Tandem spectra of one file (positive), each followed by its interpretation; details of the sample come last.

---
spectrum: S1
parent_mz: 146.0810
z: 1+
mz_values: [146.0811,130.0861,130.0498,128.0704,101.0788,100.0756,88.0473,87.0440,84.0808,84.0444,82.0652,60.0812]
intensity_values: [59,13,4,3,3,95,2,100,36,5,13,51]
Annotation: Likely formula C6H11NO3 ([M+H]+, ion C6H12NO3+). Class: Carboxylic acids and derivatives. Confidence 0.96. tR 15 s.
Peak assignments: 60.0812: C3H10N+; 82.0652: C5H8N+; 84.0444: C4H6NO+; 84.0808: C5H10N+; 87.0440: C4H7O2+; 100.0756: C5H10NO+; 130.0498: C5H8NO3+; 146.0811: C6H12NO3+ (precursor)
Chance of each structure for C6H11NO3 [M+H]+: CN1CC(O)CC1C(=O)O 11%; O=C(O)C1CCC(O)CN1 3%; not listed 86%

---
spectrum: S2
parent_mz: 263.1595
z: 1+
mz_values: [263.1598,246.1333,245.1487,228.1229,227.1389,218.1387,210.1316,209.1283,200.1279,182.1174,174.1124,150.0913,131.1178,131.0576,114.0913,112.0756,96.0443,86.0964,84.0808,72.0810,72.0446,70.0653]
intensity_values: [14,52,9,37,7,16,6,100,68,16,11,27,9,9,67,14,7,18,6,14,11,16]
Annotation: Likely formula C11H22N2O5 ([M+H]+, ion C11H23N2O5+). Confidence 0.86. tR 21 s.
Peak assignments: 70.0653: C4H8N+; 72.0446: C3H6NO+; 72.0810: C4H10N+; 84.0808: C5H10N+; 86.0964: C5H12N+; 96.0443: C5H6NO+; 112.0756: C6H10NO+; 114.0913: C6H12NO+; 131.1178: C6H15N2O+; 150.0913: C9H12NO+; 174.1124: C8H16NO3+; 182.1174: C10H16NO2+; 200.1279: C10H18NO3+; 209.1283: C11H17N2O2+; 218.1387: C10H20NO4+; 227.1389: C11H19N2O3+; 228.1229: C11H18NO4+; 245.1487: C11H21N2O4+; 246.1333: C11H20NO5+; 263.1598: C11H23N2O5+ (precursor)
Chance of each structure for C11H22N2O5 [M+H]+: CC(=O)NCCCCNCC(=O)C(O)C(O)CO (in silico) 10%; not listed 90%

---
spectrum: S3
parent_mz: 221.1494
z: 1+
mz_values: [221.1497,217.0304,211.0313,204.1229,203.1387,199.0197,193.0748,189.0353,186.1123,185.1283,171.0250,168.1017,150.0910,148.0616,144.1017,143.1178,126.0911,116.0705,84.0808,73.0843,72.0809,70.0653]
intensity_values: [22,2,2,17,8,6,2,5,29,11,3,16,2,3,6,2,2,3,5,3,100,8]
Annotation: Likely formula C9H20N2O4 ([M+H]+, ion C9H21N2O4+). Class: Organooxygen compounds. Confidence 0.98. tR 21 s.
Peak assignments: 70.0653: C4H8N+; 72.0809: C4H10N+; 84.0808: C5H10N+; 144.1017: C7H14NO2+; 168.1017: C9H14NO2+; 185.1283: C9H17N2O2+; 186.1123: C9H16NO3+; 203.1387: C9H19N2O3+; 204.1229: C9H18NO4+; 221.1497: C9H21N2O4+ (precursor)
Chance of each structure for C9H20N2O4 [M+H]+: NCCCCNCC(=O)C(O)C(O)CO (in silico) 18%; 2-(4-aminobutylamino)oxane-3,4,5-triol, NCCCCNC1OCC(O)C(O)C1O 7%; not listed 75%

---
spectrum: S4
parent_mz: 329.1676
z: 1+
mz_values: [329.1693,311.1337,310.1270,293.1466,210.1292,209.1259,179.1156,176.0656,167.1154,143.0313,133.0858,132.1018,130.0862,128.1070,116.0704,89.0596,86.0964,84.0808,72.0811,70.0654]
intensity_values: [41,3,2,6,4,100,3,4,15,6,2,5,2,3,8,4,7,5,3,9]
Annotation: Likely formula C13H26N2O6 ([M+Na]+, ion C13H26N2NaO6+). Confidence 0.95. tR 22 s.
Peak assignments: 70.0654: C4H8N+; 84.0808: C5H10N+; 86.0964: C5H12N+; 89.0596: C4H9O2+; 116.0704: C5H10NO2+; 132.1018: C6H14NO2+; 143.0313: C4H8NaO4+; 167.1154: C7H16N2NaO+; 209.1259: C9H18N2NaO2+; 329.1693: C13H26N2NaO6+ (precursor)
Chance of each structure for C13H26N2O6 [M+Na]+: CC(=O)NCCCCCNC(C=O)C(O)C(O)C(O)CO (in silico) 5%; CC(=O)NCCCCCNC1OC(CO)C(O)C(O)C1O (in silico) 5%; CC(=O)NCCCCCNC1C(O)OC(CO)C(O)C1O (in silico) 3%; not listed 87%

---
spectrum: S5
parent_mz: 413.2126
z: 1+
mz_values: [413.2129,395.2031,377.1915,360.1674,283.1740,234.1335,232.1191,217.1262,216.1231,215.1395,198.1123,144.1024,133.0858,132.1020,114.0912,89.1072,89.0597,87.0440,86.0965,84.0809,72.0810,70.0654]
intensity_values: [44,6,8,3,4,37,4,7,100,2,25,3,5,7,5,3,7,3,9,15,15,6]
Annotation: Likely formula C16H32N2O10 ([M+H]+, ion C16H33N2O10+). Class: Organooxygen compounds. Confidence 0.92. tR 24 s.
Peak assignments: 70.0654: C4H8N+; 72.0810: C4H10N+; 84.0809: C5H10N+; 86.0965: C5H12N+; 89.0597: C4H9O2+; 114.0912: C6H12NO+; 132.1020: C6H14NO2+; 198.1123: C10H16NO3+; 216.1231: C10H18NO4+; 234.1335: C10H20NO5+; 377.1915: C16H29N2O8+; 395.2031: C16H31N2O9+; 413.2129: C16H33N2O10+ (precursor)
Chance of each structure for C16H32N2O10 [M+H]+: O=C(CNCCCCNCC(=O)C(O)C(O)C(O)CO)C(O)C(O)C(O)CO (in silico) 6%; OC1COC(O)(CNCCCCNCC2(O)OCC(O)C(O)C2O)C(O)C1O (in silico) 5%; not listed 89%

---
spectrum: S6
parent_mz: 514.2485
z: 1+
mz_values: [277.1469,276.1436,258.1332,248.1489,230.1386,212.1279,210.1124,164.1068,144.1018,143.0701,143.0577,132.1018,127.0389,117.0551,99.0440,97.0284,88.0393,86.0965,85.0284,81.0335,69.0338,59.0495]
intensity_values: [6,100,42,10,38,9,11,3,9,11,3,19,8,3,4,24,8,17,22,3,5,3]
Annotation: Precursor ion composition C21H40NO13+; no structure assigned. tR 28 s.
Peak assignments: 69.0338: C4H5O+; 85.0284: C4H5O2+; 86.0965: C5H12N+; 88.0393: C3H6NO2+; 97.0284: C5H5O2+; 127.0389: C6H7O3+; 132.1018: C6H14NO2+; 143.0701: C7H11O3+; 144.1018: C7H14NO2+; 210.1124: C11H16NO3+; 212.1279: C11H18NO3+; 230.1386: C11H20NO4+; 248.1489: C11H22NO5+; 258.1332: C12H20NO5+; 276.1436: C12H22NO6+

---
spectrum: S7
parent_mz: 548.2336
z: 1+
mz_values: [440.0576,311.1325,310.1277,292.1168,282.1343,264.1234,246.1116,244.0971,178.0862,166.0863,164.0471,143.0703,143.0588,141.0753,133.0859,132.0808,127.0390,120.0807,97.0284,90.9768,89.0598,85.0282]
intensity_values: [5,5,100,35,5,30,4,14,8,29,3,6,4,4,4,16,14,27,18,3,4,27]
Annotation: Ion formula probably C24H38NO13+. Confidence 0.62. tR 53 s.
Peak assignments: 85.0282: C4H5O2+; 89.0598: C4H9O2+; 97.0284: C5H5O2+; 120.0807: C8H10N+; 127.0390: C6H7O3+; 132.0808: C9H10N+; 143.0703: C7H11O3+; 166.0863: C9H12NO2+; 178.0862: C10H12NO2+; 244.0971: C14H14NO3+; 264.1234: C14H18NO4+; 282.1343: C14H20NO5+; 292.1168: C15H18NO5+; 310.1277: C15H20NO6+

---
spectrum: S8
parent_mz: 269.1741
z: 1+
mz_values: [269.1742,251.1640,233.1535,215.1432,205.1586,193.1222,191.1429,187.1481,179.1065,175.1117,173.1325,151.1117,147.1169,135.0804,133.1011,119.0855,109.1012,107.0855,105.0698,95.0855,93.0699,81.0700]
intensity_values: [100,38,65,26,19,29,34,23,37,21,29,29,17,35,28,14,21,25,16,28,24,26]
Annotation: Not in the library, but it fragments like Verrucarol (CC1=CC2OC3CC(O)C(C)(C2(CO)CC1)C31CO1) offset by +2.0157 = +H2. (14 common, 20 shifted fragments) Likely C15H24O4, observed as [M+H]+. The link is tentative. tR 131 s.
Peak assignments: 81.0700: C6H9+; 93.0699: C7H9+; 95.0855: C7H11+; 105.0698: C8H9+; 107.0855: C8H11+; 109.1012: C8H13+; 119.0855: C9H11+; 135.0804: C9H11O+; 147.1169: C11H15+; 173.1325: C13H17+; 175.1117: C12H15O+; 187.1481: C14H19+; 191.1429: C13H19O+; 205.1586: C14H21O+; 215.1432: C15H19O+; 233.1535: C15H21O2+; 251.1640: C15H23O3+; 269.1742: C15H25O4+ (precursor)

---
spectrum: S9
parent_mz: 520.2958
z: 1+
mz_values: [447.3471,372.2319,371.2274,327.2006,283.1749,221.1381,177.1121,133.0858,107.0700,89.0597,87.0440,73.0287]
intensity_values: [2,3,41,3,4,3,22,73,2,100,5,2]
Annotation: Likely formula C21H42O13 ([M+NH4]+, ion C21H46NO13+). Class: Organooxygen compounds. Confidence 0.93. tR 147 s.
Peak assignments: 87.0440: C4H7O2+; 89.0597: C4H9O2+; 177.1121: C8H17O4+; 371.2274: C16H35O9+
Chance of each structure for C21H42O13 [M+NH4]+: OCCOCCOCCOCCOCCOCCOCCOCCOC1OCC(O)C(O)C1O (in silico) 10%; OCCOCCOCCOCCOCCOCCOCCOCCOC1OC(CO)C(O)C1O (in silico) 5%; not listed 85%

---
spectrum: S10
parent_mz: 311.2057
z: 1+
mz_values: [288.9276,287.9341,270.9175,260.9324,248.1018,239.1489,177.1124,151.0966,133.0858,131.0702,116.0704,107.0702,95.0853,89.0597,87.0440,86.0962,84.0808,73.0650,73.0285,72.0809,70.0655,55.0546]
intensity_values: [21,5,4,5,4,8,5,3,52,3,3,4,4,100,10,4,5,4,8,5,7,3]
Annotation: Ion formula C14H31O7+; adduct and structure open. Another ion of the same compound would help confirm this. Confidence 0.95. tR 158 s.
Peak assignments: 73.0285: C3H5O2+; 87.0440: C4H7O2+; 89.0597: C4H9O2+; 107.0702: C4H11O3+; 177.1124: C8H17O4+; 239.1489: C10H23O6+

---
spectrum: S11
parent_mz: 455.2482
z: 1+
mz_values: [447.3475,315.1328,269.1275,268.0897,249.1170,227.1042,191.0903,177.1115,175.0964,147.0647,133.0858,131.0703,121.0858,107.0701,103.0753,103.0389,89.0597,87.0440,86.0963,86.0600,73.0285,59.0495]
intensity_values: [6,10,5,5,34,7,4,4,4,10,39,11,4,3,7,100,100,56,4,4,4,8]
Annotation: Ion formula C20H39O11+; adduct and structure open. Confidence 0.99. tR 161 s.
Peak assignments: 59.0495: C3H7O+; 73.0285: C3H5O2+; 87.0440: C4H7O2+; 89.0597: C4H9O2+; 103.0389: C4H7O3+; 103.0753: C5H11O2+; 131.0703: C6H11O3+; 147.0647: C6H11O4+; 177.1115: C8H17O4+
Chance of each structure for C20H38O11 [M+H]+: O=C1COCCOCCOCCOCCOCCOCCOCCOCCOCCO1 (in silico) 13%; COC(=O)CCOCCOCCOCCOCCOCCOCCOCCC(=O)OC 9%; not listed 78%

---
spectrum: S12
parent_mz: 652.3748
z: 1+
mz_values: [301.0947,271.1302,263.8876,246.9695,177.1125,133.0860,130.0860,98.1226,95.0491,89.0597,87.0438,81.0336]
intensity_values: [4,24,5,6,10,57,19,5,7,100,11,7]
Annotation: Likely formula C27H54O16 ([M+NH4]+, ion C27H58NO16+). Class: Organooxygen compounds. Confidence 0.91. tR 169 s.
Peak assignments: 81.0336: C5H5O+; 87.0438: C4H7O2+; 89.0597: C4H9O2+; 95.0491: C6H7O+; 177.1125: C8H17O4+
Chance of each structure for C27H54O16 [M+NH4]+: OCCOCCOCCOCCOCCOCCOCCOCCOCCOCCOCCOC1OCC(O)C(O)C1O (in silico) 13%; OCCOCCOCCOCCOCCOCCOCCOCCOCCOCCOCCOC1OC(CO)C(O)C1O (in silico) 3%; COC(=O)C(O)C(O)COCCOCCOCCOCCOCCOCCOCCOCCOCCOCCOCCO (in silico) 3%; not listed 81%

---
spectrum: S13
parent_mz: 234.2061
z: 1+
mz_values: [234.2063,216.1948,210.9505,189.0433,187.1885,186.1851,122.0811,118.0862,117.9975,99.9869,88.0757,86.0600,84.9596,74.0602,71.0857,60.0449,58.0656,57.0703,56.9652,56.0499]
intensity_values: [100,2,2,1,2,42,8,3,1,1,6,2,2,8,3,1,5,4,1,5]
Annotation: Ion formula C12H28NO3+; adduct and structure open. Class: Organonitrogen compounds. Confidence 0.99. tR 223 s.
Peak assignments: 56.0499: C3H6N+; 57.0703: C4H9+; 58.0656: C3H8N+; 71.0857: C5H11+; 74.0602: C3H8NO+; 88.0757: C4H10NO+; 118.0862: C5H12NO2+; 122.0811: C4H12NO3+; 186.1851: C11H24NO+; 216.1948: C12H26NO2+; 234.2063: C12H28NO3+ (precursor)

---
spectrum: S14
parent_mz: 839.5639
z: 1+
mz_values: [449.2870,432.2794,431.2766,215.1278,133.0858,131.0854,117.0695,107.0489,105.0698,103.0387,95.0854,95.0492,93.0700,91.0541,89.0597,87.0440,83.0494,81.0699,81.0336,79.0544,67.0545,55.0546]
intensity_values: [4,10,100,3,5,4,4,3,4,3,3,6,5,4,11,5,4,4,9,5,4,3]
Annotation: Ion formula C48H80NaO10+; adduct and structure open. Confidence 0.92. tR 256 s.
Peak assignments: 79.0544: C6H7+; 81.0336: C5H5O+; 83.0494: C5H7O+; 87.0440: C4H7O2+; 91.0541: C7H7+; 93.0700: C7H9+; 95.0492: C6H7O+; 131.0854: C10H11+; 431.2766: C24H40NaO5+

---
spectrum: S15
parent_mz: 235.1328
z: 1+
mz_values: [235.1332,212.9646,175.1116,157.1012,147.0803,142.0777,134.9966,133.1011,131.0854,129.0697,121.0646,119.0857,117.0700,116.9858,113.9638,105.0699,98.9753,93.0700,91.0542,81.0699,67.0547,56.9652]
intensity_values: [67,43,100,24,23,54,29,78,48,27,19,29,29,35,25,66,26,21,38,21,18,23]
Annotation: Ion formula C14H19O3+; adduct and structure open. Confidence 0.99. tR 265 s.
Peak assignments: 67.0547: C5H7+; 81.0699: C6H9+; 91.0542: C7H7+; 93.0700: C7H9+; 105.0699: C8H9+; 117.0700: C9H9+; 119.0857: C9H11+; 121.0646: C8H9O+; 129.0697: C10H9+; 131.0854: C10H11+; 142.0777: C11H10+•; 147.0803: C10H11O+; 157.1012: C12H13+; 175.1116: C12H15O+; 235.1332: C14H19O3+ (precursor)

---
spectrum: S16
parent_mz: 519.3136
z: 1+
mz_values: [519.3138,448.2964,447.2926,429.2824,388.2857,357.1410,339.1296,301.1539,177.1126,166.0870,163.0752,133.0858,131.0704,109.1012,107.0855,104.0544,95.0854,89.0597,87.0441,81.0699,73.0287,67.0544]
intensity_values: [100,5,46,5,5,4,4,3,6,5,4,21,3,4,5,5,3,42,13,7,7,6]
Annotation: Likely formula C24H48O10 ([M+Na]+, ion C24H48NaO10+). Confidence 0.91. tR 272 s.
Peak assignments: 67.0544: C5H7+; 73.0287: C3H5O2+; 81.0699: C6H9+; 87.0441: C4H7O2+; 89.0597: C4H9O2+; 95.0854: C7H11+; 107.0855: C8H11+; 109.1012: C8H13+; 131.0704: C6H11O3+; 163.0752: C10H11O2+; 177.1126: C8H17O4+; 519.3138: C24H48NaO10+ (precursor)
Chance of each structure for C24H48O10 [M+Na]+: CCCCCCCOCCOCCOCCOCCOCCOCCOCCOCCC(=O)O 28%; CCCCCCCCCCCC(=O)OCC(O)COCC(O)COCC(O)COCC(O)CO 5%; CCCCCCC(OCC(O)CO)C(O)C(O)C(CCCCCCCC(=O)O)OCC(O)CO 4%; not listed 63%

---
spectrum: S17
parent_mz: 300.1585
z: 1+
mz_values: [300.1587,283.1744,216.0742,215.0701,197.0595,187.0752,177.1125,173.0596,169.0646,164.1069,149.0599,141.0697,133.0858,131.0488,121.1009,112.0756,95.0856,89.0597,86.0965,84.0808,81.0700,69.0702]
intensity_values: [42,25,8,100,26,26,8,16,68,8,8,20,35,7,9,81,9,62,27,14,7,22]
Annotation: Likely formula C18H21NO3 ([M+H]+, ion C18H22NO3+). Confidence 0.98. tR 274 s.
Peak assignments: 69.0702: C5H9+; 81.0700: C6H9+; 84.0808: C5H10N+; 86.0965: C5H12N+; 95.0856: C7H11+; 112.0756: C6H10NO+; 121.1009: C9H13+; 131.0488: C9H7O+; 141.0697: C11H9+; 149.0599: C9H9O2+; 164.1069: C10H14NO+; 169.0646: C12H9O+; 173.0596: C11H9O2+; 187.0752: C12H11O2+; 197.0595: C13H9O2+; 215.0701: C13H11O3+; 300.1587: C18H22NO3+ (precursor)
Chance of each structure for C18H21NO3 [M+H]+: O=C(C=CC=CC=Cc1ccc(O)c(O)c1)N1CCCCC1 49%; not listed 51%

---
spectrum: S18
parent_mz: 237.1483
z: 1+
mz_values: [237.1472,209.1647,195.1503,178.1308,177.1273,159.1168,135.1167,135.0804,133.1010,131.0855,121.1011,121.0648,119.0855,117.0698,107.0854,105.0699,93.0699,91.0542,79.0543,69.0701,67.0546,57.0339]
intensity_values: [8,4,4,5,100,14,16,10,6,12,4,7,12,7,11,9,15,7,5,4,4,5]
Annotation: Likely formula C14H20O3 ([M+H]+, ion C14H21O3+). Confidence 0.81. tR 285 s.
Peak assignments: 57.0339: C3H5O+; 69.0701: C5H9+; 79.0543: C6H7+; 91.0542: C7H7+; 93.0699: C7H9+; 105.0699: C8H9+; 107.0854: C8H11+; 117.0698: C9H9+; 119.0855: C9H11+; 121.0648: C8H9O+; 121.1011: C9H13+; 131.0855: C10H11+; 135.0804: C9H11O+; 135.1167: C10H15+; 159.1168: C12H15+; 177.1273: C12H17O+; 237.1472: C14H21O3+ (precursor)

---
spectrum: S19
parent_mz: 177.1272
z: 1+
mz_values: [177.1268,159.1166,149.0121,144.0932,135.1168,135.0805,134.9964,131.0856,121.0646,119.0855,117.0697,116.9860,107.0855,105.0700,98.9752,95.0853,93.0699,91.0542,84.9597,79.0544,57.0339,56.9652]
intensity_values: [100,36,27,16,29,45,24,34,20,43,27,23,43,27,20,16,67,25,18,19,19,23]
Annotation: Ion formula C12H17O+; adduct and structure open. Confidence 1.00. tR 285 s.
Peak assignments: 57.0339: C3H5O+; 79.0544: C6H7+; 91.0542: C7H7+; 93.0699: C7H9+; 95.0853: C7H11+; 105.0700: C8H9+; 107.0855: C8H11+; 117.0697: C9H9+; 119.0855: C9H11+; 121.0646: C8H9O+; 131.0856: C10H11+; 135.0805: C9H11O+; 135.1168: C10H15+; 144.0932: C11H12+•; 159.1166: C12H15+; 177.1268: C12H17O+ (precursor)

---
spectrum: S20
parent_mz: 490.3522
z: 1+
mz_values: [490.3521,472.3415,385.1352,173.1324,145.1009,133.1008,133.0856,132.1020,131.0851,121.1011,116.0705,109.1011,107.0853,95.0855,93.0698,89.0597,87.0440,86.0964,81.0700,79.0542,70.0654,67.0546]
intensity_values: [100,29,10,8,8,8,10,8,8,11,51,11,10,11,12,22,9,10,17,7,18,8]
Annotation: [M+H]+ of C29H47NO5; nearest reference CC(CCC(=O)O)C1CCC2C3C(O)CC4CC(N5CCCC5C(=O)O)CCC4(C)C3CCC12C, or a close isomer. tR 289 s.
Peak assignments: 67.0546: C5H7+; 70.0654: C4H8N+; 79.0542: C6H7+; 81.0700: C6H9+; 93.0698: C7H9+; 95.0855: C7H11+; 107.0853: C8H11+; 109.1011: C8H13+; 116.0705: C5H10NO2+; 121.1011: C9H13+; 131.0851: C10H11+; 145.1009: C11H13+; 173.1324: C13H17+; 472.3415: C29H46NO4+; 490.3521: C29H48NO5+ (precursor)

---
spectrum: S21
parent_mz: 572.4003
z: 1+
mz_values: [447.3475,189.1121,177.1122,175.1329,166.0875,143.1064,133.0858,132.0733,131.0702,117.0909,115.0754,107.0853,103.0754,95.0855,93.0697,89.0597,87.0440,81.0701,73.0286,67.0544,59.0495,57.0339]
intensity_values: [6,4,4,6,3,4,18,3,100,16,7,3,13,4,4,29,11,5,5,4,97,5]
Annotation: Likely formula C27H54O11 ([M+NH4]+, ion C27H58NO11+). Confidence 0.93. tR 293 s.
Peak assignments: 57.0339: C3H5O+; 59.0495: C3H7O+; 73.0286: C3H5O2+; 81.0701: C6H9+; 87.0440: C4H7O2+; 89.0597: C4H9O2+; 95.0855: C7H11+; 103.0754: C5H11O2+; 115.0754: C6H11O2+; 117.0909: C6H13O2+; 131.0702: C6H11O3+; 143.1064: C8H15O2+; 175.1329: C9H19O3+; 189.1121: C9H17O4+
Chance of each structure for C27H54O11 [M+NH4]+: CC(O)COC(C)COC(C)COC(C)COC(C)COC(C)COC(C)COC(C)COC(C)C(=O)O (in silico) 10%; CC(O)COC(C)COC(C)COC(C)C(=O)OC(C)COC(C)COC(C)COC(C)COC(C)CO 8%; CC(O)COC(C)COC(C)COC(C)COC(C)COC(C)COC(C)COC(C)COCCC(=O)O 7%; not listed 75%

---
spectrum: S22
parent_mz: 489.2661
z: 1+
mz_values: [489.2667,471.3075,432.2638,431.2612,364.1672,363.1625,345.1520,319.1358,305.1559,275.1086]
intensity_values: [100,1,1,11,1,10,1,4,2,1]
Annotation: Likely formula C22H42O10 ([M+Na]+, ion C22H42NaO10+). Class: Carboxylic acids and derivatives. Confidence 0.99. tR 311 s.
Peak assignments: 275.1086: C10H20NaO7+; 305.1559: C12H26NaO7+; 319.1358: C12H24NaO8+; 345.1520: C14H26NaO8+; 363.1625: C14H28NaO9+; 431.2612: C20H40NaO8+; 489.2667: C22H42NaO10+ (precursor)
Chance of each structure for C22H42O10 [M+Na]+: CCCCCCCC(=O)OCCOCCOCCOCCOCCOCCOCC(=O)O 43%; CCCCC(CC)C(=O)OCCOCCOCCOCCOCCOCCOCC(=O)O 28%; not listed 29%

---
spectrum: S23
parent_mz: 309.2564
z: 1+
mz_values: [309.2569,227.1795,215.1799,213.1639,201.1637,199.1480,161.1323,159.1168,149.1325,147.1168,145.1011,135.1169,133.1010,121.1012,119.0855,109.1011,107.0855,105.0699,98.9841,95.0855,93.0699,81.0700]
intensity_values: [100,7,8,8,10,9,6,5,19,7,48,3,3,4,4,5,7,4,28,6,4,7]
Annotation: Ion formula C23H33+; adduct and structure open. May be an in-source fragment. Confidence 0.98. tR 322 s.
Peak assignments: 81.0700: C6H9+; 93.0699: C7H9+; 95.0855: C7H11+; 105.0699: C8H9+; 107.0855: C8H11+; 109.1011: C8H13+; 119.0855: C9H11+; 121.1012: C9H13+; 135.1169: C10H15+; 145.1011: C11H13+; 147.1168: C11H15+; 149.1325: C11H17+; 159.1168: C12H15+; 161.1323: C12H17+; 199.1480: C15H19+; 201.1637: C15H21+; 213.1639: C16H21+; 215.1799: C16H23+; 227.1795: C17H23+; 309.2569: C23H33+ (precursor)

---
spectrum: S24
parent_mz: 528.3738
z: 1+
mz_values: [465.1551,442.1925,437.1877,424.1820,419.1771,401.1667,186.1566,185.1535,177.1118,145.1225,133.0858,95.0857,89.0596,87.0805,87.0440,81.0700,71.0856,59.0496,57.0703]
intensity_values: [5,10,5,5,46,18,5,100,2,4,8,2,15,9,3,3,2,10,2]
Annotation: Likely formula C25H50O10 ([M+NH4]+, ion C25H54NO10+). Confidence 0.99. tR 333 s.
Peak assignments: 59.0496: C3H7O+; 87.0805: C5H11O+; 89.0596: C4H9O2+; 185.1535: C11H21O2+
Chance of each structure for C25H50O10 [M+NH4]+: CCCCCCCCC(=O)OCCOCCOCCOCCOCCOCCOCCOCCO 44%; not listed 56%

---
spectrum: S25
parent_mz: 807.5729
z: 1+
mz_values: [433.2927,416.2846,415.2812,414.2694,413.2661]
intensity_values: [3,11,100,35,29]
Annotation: Ion formula C48H80NaO8+; adduct and structure open. Class: Steroids and steroid derivatives. Confidence 1.00. tR 341 s.
Peak assignments: 413.2661: C24H38NaO4+; 415.2812: C24H40NaO4+

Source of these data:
Sample origin: Homo sapiens
Mass spectrometer: Q Exactive
Study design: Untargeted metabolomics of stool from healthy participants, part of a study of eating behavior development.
Material: stool
Method: C18 RP-UHPLC, Q Exactive, positive mode
Extract: ethanol-water (9:1)
Clinical group: healthy
Study: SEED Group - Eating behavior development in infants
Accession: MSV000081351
